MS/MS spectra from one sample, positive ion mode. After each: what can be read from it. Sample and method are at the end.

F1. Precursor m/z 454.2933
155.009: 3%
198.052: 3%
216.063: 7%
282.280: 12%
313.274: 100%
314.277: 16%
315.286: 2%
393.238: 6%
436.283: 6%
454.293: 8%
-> [M+H]+ of LPE 16:0, C21H44NO7P (rule-based lipid annotation). The spectrum gives chain length, not branching or attachment site. Eluted at 252 s.
Assigned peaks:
- 454.293 = C21H45NO7P+ precursor
- 436.283 = C21H43NO6P+
- 313.274 = C19H37O3+
- 282.280 = C18H36NO+
- 216.063 = C5H15NO6P+

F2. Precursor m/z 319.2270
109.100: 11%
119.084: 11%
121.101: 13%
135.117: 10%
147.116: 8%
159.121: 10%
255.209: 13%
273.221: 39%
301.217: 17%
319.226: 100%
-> Ion formula C20H31O3+; adduct and structure open. Eluted at 230 s.
Ranked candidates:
- Isosteviol, CC12CCC3C(CCC4C(C)(C(=O)O)CCCC34C)(CC1=O)C2 as [M+H]+ 0.33
- Steviol, C=C1CC23CCC4C(C)(C(=O)O)CCCC4(C)C2CCC1(O)C3 as [M+H]+ 0.08
- C=C1CCC2C(C)(C(=O)O)CCCC2(C)C1CCC(=CCO)CO as [M+H-H2O]+ 0.08
- none of these 0.51
Assigned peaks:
- 319.226 = C20H31O3+ precursor
- 301.217 = C20H29O2+
- 273.221 = C19H29O+
- 147.116 = C11H15+
- 135.117 = C10H15+
- 121.101 = C9H13+
- 109.100 = C8H13+

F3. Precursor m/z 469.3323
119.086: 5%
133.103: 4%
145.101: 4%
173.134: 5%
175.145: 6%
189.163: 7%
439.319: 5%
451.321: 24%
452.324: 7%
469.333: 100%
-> Ion formula C30H45O4+; adduct and structure open. Eluted at 226 s.
Assigned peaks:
- 469.333 = C30H45O4+ precursor
- 451.321 = C30H43O3+
- 439.319 = C29H43O3+
- 189.163 = C14H21+
- 145.101 = C11H13+
- 119.086 = C9H11+

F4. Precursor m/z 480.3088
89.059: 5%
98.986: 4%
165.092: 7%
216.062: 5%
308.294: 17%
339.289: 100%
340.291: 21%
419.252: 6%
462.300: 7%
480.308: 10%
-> Lipid: LPE 18:1 (C23H46NO7P, [M+H]+). Eluted at 259 s.
Assigned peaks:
- 480.308 = C23H47NO7P+ precursor
- 339.289 = C21H39O3+
- 308.294 = C20H38NO+
- 89.059 = C4H9O2+

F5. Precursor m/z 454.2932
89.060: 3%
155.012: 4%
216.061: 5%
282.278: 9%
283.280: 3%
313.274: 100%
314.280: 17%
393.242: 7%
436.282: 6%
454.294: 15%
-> LPE 16:0, C21H44NO7P, [M+H]+; lysophosphatidylethanolamine by its class-specific fragments. The spectrum gives chain length, not branching or attachment site. Eluted at 254 s.
Assigned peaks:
- 454.294 = C21H45NO7P+ precursor
- 436.282 = C21H43NO6P+
- 313.274 = C19H37O3+
- 282.278 = C18H36NO+

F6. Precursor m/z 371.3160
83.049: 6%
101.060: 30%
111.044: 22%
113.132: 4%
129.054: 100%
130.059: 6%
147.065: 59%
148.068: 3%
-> Neutral formula C22H42O4 ([M+H]+); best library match Di(2-ethylhexyl) adipate, SMILES CCCCC(CC)COC(=O)CCCCC(=O)OCC(CC)CCCC. Regioisomers cannot be ruled out by MS2. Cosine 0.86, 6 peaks. Eluted at 432 s.
Assigned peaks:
- 147.065 = C6H11O4+
- 129.054 = C6H9O3+
- 111.044 = C6H7O2+
- 101.060 = C5H9O2+

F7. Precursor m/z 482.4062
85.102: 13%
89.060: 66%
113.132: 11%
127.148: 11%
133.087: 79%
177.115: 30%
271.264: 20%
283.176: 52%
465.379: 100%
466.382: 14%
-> Ion formula C25H56NO7+; adduct and structure open. Eluted at 304 s.
Assigned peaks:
- 465.379 = C25H53O7+
- 283.176 = C12H27O7+
- 127.148 = C9H19+
- 113.132 = C8H17+
- 85.102 = C6H13+

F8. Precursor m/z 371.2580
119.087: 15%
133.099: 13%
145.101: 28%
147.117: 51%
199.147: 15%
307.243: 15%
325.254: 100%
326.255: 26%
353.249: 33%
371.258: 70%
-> Ion formula C24H35O3+; adduct and structure open. Eluted at 213 s.
Ranked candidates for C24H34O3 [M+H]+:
- CC(CCC(=O)O)C1CCC2C3C=CC4C=CCCC4(C)C3CC(=O)C12C (in silico) 0.10
- 3-Oxo-5beta-chola-8(14),11-dien-24-oic Acid, CC(CCC(=O)O)C1CCC2=C3CCC4CC(=O)CCC4(C)C3C=CC21C 0.04
- none of these 0.86
Assigned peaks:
- 371.258 = C24H35O3+ precursor
- 353.249 = C24H33O2+
- 325.254 = C23H33O+
- 307.243 = C23H31+
- 147.117 = C11H15+
- 145.101 = C11H13+

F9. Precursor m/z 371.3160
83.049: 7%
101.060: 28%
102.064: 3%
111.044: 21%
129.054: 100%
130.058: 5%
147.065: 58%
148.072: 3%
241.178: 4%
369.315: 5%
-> [M+H]+ of C22H42O4. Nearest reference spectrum Di(2-ethylhexyl) adipate, CCCCC(CC)COC(=O)CCCCC(=O)OCC(CC)CCCC; the fit is partial, so an isomer is as likely. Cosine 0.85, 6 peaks. Eluted at 430 s.
Assigned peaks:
- 147.065 = C6H11O4+
- 129.054 = C6H9O3+
- 111.044 = C6H7O2+
- 101.060 = C5H9O2+

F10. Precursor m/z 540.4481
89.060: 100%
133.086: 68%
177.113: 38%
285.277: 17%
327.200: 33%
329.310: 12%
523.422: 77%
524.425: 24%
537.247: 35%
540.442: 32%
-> C28H62NO8+; most likely C28H58O8 as [M+NH4]+. No structure assigned. Likely class: Organooxygen compounds. Eluted at 322 s.
Ranked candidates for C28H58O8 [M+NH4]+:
- CCCCCCCCCCCCCCOCCOCCOCCOCCOCCOCCOCCO 0.52
- none of these 0.48
Assigned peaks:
- 540.442 = C28H62NO8+ precursor
- 523.422 = C28H59O8+
- 327.200 = C14H31O8+

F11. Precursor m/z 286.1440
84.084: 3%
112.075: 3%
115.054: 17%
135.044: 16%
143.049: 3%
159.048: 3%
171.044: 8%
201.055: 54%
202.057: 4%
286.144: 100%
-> Ion formula C17H20NO3+; adduct and structure open. Eluted at 220 s.
Assigned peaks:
- 286.144 = C17H20NO3+ precursor
- 201.055 = C12H9O3+
- 171.044 = C11H7O2+
- 143.049 = C10H7O+
- 135.044 = C8H7O2+
- 115.054 = C9H7+

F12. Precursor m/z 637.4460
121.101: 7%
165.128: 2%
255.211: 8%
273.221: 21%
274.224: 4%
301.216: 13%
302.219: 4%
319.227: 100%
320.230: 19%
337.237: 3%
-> Ion formula C40H61O6+; adduct and structure open. Eluted at 229 s.
Assigned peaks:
- 319.227 = C20H31O3+
- 301.216 = C20H29O2+
- 273.221 = C19H29O+
- 255.211 = C19H27+
- 121.101 = C9H13+

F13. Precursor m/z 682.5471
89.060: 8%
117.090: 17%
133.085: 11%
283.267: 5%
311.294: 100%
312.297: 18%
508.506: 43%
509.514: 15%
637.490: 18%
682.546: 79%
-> Ion formula C36H76NO10+; adduct and structure open. Likely class: Fatty Acyls. Eluted at 379 s.
Assigned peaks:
- 682.546 = C36H76NO10+ precursor
- 637.490 = C34H69O10+
- 508.506 = C33H66NO2+
- 311.294 = C20H39O2+
- 117.090 = C6H13O2+

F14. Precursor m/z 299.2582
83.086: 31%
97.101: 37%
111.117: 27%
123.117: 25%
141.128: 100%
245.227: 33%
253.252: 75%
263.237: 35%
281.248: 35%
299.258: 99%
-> Ion formula C18H35O3+; adduct and structure open. Eluted at 310 s.
Assigned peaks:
- 299.258 = C18H35O3+ precursor
- 281.248 = C18H33O2+
- 263.237 = C18H31O+
- 253.252 = C17H33O+
- 245.227 = C18H29+
- 141.128 = C9H17O+
- 123.117 = C9H15+
- 111.117 = C8H15+
- 97.101 = C7H13+
- 83.086 = C6H11+

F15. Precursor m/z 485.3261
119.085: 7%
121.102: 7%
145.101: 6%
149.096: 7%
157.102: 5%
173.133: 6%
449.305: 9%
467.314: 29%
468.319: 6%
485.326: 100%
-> Ion formula C30H45O5+; adduct and structure open. Eluted at 220 s.
Assigned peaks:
- 485.326 = C30H45O5+ precursor
- 467.314 = C30H43O4+
- 449.305 = C30H41O3+
- 173.133 = C13H17+
- 157.102 = C12H13+
- 149.096 = C10H13O+
- 145.101 = C11H13+
- 119.085 = C9H11+

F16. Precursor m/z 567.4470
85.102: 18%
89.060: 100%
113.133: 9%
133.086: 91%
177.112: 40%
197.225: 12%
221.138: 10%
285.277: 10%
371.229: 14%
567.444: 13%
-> C30H63O9+; most likely C30H62O9 as [M+H]+. No structure assigned. Likely class: Organooxygen compounds. Eluted at 317 s.
Ranked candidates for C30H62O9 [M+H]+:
- CCCCCCCCCCCCCCOCCOCCOCCOCCOCCOCCOCCOCCO 0.49
- none of these 0.51
Assigned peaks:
- 567.444 = C30H63O9+ precursor
- 371.229 = C16H35O9+
- 221.138 = C10H21O5+
- 177.112 = C8H17O4+
- 133.086 = C6H13O3+
- 113.133 = C8H17+
- 89.060 = C4H9O2+
- 85.102 = C6H13+

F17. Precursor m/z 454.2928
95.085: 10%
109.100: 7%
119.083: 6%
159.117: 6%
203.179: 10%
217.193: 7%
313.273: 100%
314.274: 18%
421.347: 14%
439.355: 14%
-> [M+H]+ of LPE 16:0, C21H44NO7P (rule-based lipid annotation). Eluted at 246 s.
Assigned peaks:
- 313.273 = C19H37O3+
- 203.179 = C15H23+
- 159.117 = C12H15+
- 95.085 = C7H11+

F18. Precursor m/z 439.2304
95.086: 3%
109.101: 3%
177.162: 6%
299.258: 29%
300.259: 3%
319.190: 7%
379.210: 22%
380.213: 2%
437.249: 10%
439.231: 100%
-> C21H36NaO8+; most likely C21H36O8 as [M+Na]+. No structure assigned. Eluted at 231 s.
Assigned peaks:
- 439.231 = C21H36NaO8+ precursor
- 319.190 = C19H27O4+
- 299.258 = C18H35O3+
- 109.101 = C8H13+
- 95.086 = C7H11+

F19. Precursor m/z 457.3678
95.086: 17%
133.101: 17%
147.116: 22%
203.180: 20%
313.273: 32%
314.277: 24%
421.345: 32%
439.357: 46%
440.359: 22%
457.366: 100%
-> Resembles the [M+H]+ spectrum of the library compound (CC(=CCCC(CO)C1CCC2(C)C3=C(CCC12C)C1(C)CCC(=O)C(C)(C)C1CC3)C(=O)O, m/z 471.3469); the precursor differs by +H2 -O. (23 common, 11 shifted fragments) Formula C30H48O3, [M+H]+. The link is tentative. Eluted at 248 s.
Assigned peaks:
- 457.366 = C30H49O3+ precursor
- 439.357 = C30H47O2+
- 421.345 = C30H45O+
- 203.180 = C15H23+
- 147.116 = C11H15+
- 133.101 = C10H13+
- 95.086 = C7H11+

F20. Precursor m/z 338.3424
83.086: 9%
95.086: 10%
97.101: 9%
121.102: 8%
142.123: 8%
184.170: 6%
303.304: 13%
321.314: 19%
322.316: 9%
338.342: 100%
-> C22H44NO+; most likely C22H43NO as [M+H]+. No structure assigned. Likely class: Fatty Acyls. Eluted at 439 s.
Assigned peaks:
- 338.342 = C22H44NO+ precursor
- 321.314 = C22H41O+
- 303.304 = C22H39+
- 184.170 = C11H22NO+
- 142.123 = C8H16NO+
- 121.102 = C9H13+
- 97.101 = C7H13+
- 95.086 = C7H11+
- 83.086 = C6H11+

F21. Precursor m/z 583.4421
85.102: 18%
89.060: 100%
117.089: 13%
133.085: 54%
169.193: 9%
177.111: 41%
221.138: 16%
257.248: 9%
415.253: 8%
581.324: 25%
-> [M+H]+ of C30H62O10: Polidocanol, CCCCCCCCCCCCOCCOCCOCCOCCOCCOCCOCCOCCOCCO, or an isomer much like it. Likely class: Organooxygen compounds. Eluted at 275 s.
Ranked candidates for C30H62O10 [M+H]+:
- Polidocanol, CCCCCCCCCCCCOCCOCCOCCOCCOCCOCCOCCOCCOCCO 0.48
- none of these 0.52
Assigned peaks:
- 415.253 = C18H39O10+
- 257.248 = C16H33O2+
- 221.138 = C10H21O5+
- 177.111 = C8H17O4+
- 133.085 = C6H13O3+
- 89.060 = C4H9O2+
- 85.102 = C6H13+

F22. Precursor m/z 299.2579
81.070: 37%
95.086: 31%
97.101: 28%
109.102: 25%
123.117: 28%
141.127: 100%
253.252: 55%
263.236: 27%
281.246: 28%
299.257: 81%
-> Ion formula C18H35O3+; adduct and structure open. Eluted at 308 s.
Assigned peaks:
- 299.257 = C18H35O3+ precursor
- 263.236 = C18H31O+
- 253.252 = C17H33O+
- 141.127 = C9H17O+
- 123.117 = C9H15+
- 109.102 = C8H13+
- 97.101 = C7H13+
- 95.086 = C7H11+
- 81.070 = C6H9+

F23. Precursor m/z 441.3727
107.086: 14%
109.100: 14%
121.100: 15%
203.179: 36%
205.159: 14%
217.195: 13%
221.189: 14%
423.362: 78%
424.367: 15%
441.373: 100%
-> Ion formula C30H49O2+; adduct and structure open. Eluted at 345 s.
Assigned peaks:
- 441.373 = C30H49O2+ precursor
- 423.362 = C30H47O+
- 217.195 = C16H25+
- 205.159 = C14H21O+
- 203.179 = C15H23+
- 121.100 = C9H13+
- 109.100 = C8H13+
- 107.086 = C8H11+

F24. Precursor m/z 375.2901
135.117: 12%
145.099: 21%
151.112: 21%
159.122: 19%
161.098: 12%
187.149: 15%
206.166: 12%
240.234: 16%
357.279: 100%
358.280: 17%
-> Ion formula C24H39O3+; adduct and structure open. Eluted at 250 s.
Assigned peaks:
- 357.279 = C24H37O2+
- 206.166 = C14H22O+•
- 151.112 = C10H15O+
- 135.117 = C10H15+

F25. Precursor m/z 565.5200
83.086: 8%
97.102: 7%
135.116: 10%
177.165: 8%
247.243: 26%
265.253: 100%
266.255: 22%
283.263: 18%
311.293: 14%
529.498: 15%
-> Ion formula C36H69O4+; adduct and structure open. Eluted at 398 s.
Assigned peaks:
- 529.498 = C36H65O2+
- 311.293 = C20H39O2+
- 283.263 = C18H35O2+
- 265.253 = C18H33O+
- 247.243 = C18H31+
- 177.165 = C13H21+
- 135.116 = C10H15+
- 97.102 = C7H13+
- 83.086 = C6H11+

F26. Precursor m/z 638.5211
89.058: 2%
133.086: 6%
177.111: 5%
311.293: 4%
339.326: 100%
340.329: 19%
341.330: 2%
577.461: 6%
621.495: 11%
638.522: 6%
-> C34H72NO9+; most likely C34H68O9 as [M+NH4]+. No structure assigned. Eluted at 423 s.
Ranked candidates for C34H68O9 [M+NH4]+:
- CCCCCCCCCCCCCCCCCCCC(=O)OCCOCCOCCOCCOCCOCCOCCO (in silico) 0.18
- CCCCCCCCC=CCCCCCCCCOCCOCCOCCOCCOCCOCCOCCOCCO 0.07
- none of these 0.75
Assigned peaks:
- 638.522 = C34H72NO9+ precursor
- 621.495 = C34H69O9+
- 339.326 = C22H43O2+

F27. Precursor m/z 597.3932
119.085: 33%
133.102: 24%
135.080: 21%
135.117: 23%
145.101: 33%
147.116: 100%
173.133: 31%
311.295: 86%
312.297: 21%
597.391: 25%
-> Ion formula C40H53O4+; adduct and structure open. Eluted at 414 s.
Assigned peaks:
- 597.391 = C40H53O4+ precursor
- 311.295 = C20H39O2+
- 173.133 = C13H17+
- 147.116 = C11H15+
- 145.101 = C11H13+
- 135.117 = C10H15+
- 135.080 = C9H11O+
- 133.102 = C10H13+
- 119.085 = C9H11+

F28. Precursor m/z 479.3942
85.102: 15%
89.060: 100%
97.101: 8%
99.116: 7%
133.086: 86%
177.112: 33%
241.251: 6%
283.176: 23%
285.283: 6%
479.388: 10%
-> C26H55O7+; most likely C26H54O7 as [M+H]+. No structure assigned. Likely class: Organooxygen compounds. Eluted at 325 s.
Ranked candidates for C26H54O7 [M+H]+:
- 3,6,9,12,15,18-Hexaoxadotriacontan-1-ol, CCCCCCCCCCCCCCOCCOCCOCCOCCOCCOCCO 0.47
- none of these 0.53
Assigned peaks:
- 283.176 = C12H27O7+
- 97.101 = C7H13+
- 85.102 = C6H13+

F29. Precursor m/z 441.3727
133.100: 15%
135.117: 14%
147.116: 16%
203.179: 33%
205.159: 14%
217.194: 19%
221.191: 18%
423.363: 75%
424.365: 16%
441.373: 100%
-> Ion formula C30H49O2+; adduct and structure open. Eluted at 344 s.
Assigned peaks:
- 441.373 = C30H49O2+ precursor
- 423.363 = C30H47O+
- 221.191 = C15H25O+
- 217.194 = C16H25+
- 205.159 = C14H21O+
- 203.179 = C15H23+
- 147.116 = C11H15+
- 135.117 = C10H15+
- 133.100 = C10H13+

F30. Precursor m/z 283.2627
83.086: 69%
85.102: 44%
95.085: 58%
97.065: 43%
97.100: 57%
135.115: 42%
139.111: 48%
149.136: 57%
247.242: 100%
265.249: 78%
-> Ion formula C18H35O2+; adduct and structure open. Possibly formed in the source. Eluted at 396 s.
Assigned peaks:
- 247.242 = C18H31+
- 139.111 = C9H15O+
- 97.100 = C7H13+
- 97.065 = C6H9O+
- 95.085 = C7H11+
- 85.102 = C6H13+
- 83.086 = C6H11+

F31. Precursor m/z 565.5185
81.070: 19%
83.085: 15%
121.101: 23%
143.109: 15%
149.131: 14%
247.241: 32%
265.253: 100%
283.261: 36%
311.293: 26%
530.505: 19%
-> Ion formula C36H69O4+; adduct and structure open. Eluted at 399 s.
Assigned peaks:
- 530.505 = C36H66O2+•
- 311.293 = C20H39O2+
- 265.253 = C18H33O+
- 247.241 = C18H31+
- 121.101 = C9H13+
- 83.085 = C6H11+
- 81.070 = C6H9+

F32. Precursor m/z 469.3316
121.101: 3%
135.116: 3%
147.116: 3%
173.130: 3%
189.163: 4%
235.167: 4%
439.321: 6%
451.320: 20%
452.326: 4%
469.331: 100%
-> Ion formula C30H45O4+; adduct and structure open. Eluted at 225 s.
Assigned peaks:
- 469.331 = C30H45O4+ precursor
- 451.320 = C30H43O3+
- 439.321 = C29H43O3+
- 189.163 = C14H21+
- 147.116 = C11H15+
- 135.116 = C10H15+
- 121.101 = C9H13+

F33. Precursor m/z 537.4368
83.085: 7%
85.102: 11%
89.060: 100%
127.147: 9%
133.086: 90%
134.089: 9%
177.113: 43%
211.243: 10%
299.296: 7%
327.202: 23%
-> C29H61O8+; most likely C29H60O8 as [M+H]+. No structure assigned. Eluted at 343 s.
Ranked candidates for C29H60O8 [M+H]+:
- CCCCCCCCCCCCCCCOCCOCCOCCOCCOCCOCCOCCO 0.37
- CC(C)CCCC(C)CCCC(C)CCOCCOCCOCCOCCOCCOCCOCCO 0.03
- none of these 0.60
Assigned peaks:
- 327.202 = C14H31O8+
- 211.243 = C15H31+
- 127.147 = C9H19+
- 85.102 = C6H13+
- 83.085 = C6H11+

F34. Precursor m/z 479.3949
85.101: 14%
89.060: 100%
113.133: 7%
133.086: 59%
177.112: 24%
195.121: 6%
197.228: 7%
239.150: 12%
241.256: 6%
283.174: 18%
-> C26H55O7+; most likely C26H54O7 as [M+H]+. No structure assigned. Eluted at 327 s.
Ranked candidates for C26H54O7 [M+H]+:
- 3,6,9,12,15,18-Hexaoxadotriacontan-1-ol, CCCCCCCCCCCCCCOCCOCCOCCOCCOCCOCCO 0.47
- none of these 0.53
Assigned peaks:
- 283.174 = C12H27O7+
- 239.150 = C10H23O6+
- 113.133 = C8H17+
- 85.101 = C6H13+

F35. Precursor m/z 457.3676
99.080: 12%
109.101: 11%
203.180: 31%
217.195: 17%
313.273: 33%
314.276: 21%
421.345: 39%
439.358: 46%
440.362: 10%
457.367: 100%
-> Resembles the [M+H]+ spectrum of a known compound (CC(=CCCC(CO)C1CCC2(C)C3=C(CCC12C)C1(C)CCC(=O)C(C)(C)C1CC3)C(=O)O, m/z 471.3469); the precursor differs by +H2 -O. (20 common, 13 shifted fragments) That gives C30H48O3 ([M+H]+). Treat the relationship as a lead only. Eluted at 246 s.
Assigned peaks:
- 457.367 = C30H49O3+ precursor
- 439.358 = C30H47O2+
- 421.345 = C30H45O+
- 217.195 = C16H25+
- 203.180 = C15H23+
- 109.101 = C8H13+

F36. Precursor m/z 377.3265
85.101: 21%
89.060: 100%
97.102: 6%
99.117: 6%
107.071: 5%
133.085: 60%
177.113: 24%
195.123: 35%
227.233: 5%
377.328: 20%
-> C21H45O5+; most likely C21H44O5 as [M+H]+. No structure assigned. Likely class: Organooxygen compounds. Eluted at 314 s.
Ranked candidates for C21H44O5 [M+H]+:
- 2-[2-[2-(2-tridecoxyethoxy)ethoxy]ethoxy]ethanol, CCCCCCCCCCCCCOCCOCCOCCOCCO 0.43
- 2-[2-[2-[2-(11-methyldodecoxy)ethoxy]ethoxy]ethoxy]ethanol, CC(C)CCCCCCCCCCOCCOCCOCCOCCO 0.05
- none of these 0.52
Assigned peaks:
- 377.328 = C21H45O5+ precursor
- 195.123 = C8H19O5+
- 107.071 = C4H11O3+
- 99.117 = C7H15+
- 97.102 = C7H13+
- 85.101 = C6H13+

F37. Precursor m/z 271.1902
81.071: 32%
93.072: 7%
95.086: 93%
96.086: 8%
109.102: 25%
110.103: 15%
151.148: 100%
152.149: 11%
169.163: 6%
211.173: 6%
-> C15H27O4+; most likely C15H26O4 as [M+H]+. No structure assigned. Eluted at 242 s.
Ranked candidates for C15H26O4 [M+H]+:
- [(Z)-2-acetyloxyundec-5-enyl] acetate, CCCCCC=CCCC(COC(C)=O)OC(C)=O 0.08
- CC(=O)OCCC1C(C)(C)CCCC1(C)OC(C)=O 0.04
- CCCCCC=CCC(CCOC(C)=O)OC(C)=O (in silico) 0.03
- none of these 0.85
Assigned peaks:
- 151.148 = C11H19+
- 109.102 = C8H13+
- 95.086 = C7H11+
- 81.071 = C6H9+

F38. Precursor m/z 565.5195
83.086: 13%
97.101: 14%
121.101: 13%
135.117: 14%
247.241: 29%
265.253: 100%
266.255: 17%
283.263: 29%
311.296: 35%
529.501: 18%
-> Ion formula C36H69O4+; adduct and structure open. Eluted at 397 s.
Assigned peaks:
- 311.296 = C20H39O2+
- 283.263 = C18H35O2+
- 265.253 = C18H33O+
- 135.117 = C10H15+
- 121.101 = C9H13+
- 97.101 = C7H13+
- 83.086 = C6H11+

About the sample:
Source: Homo sapiens
Instrument: maXis
This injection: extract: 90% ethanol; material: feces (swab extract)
Title: AMG 500 09202016
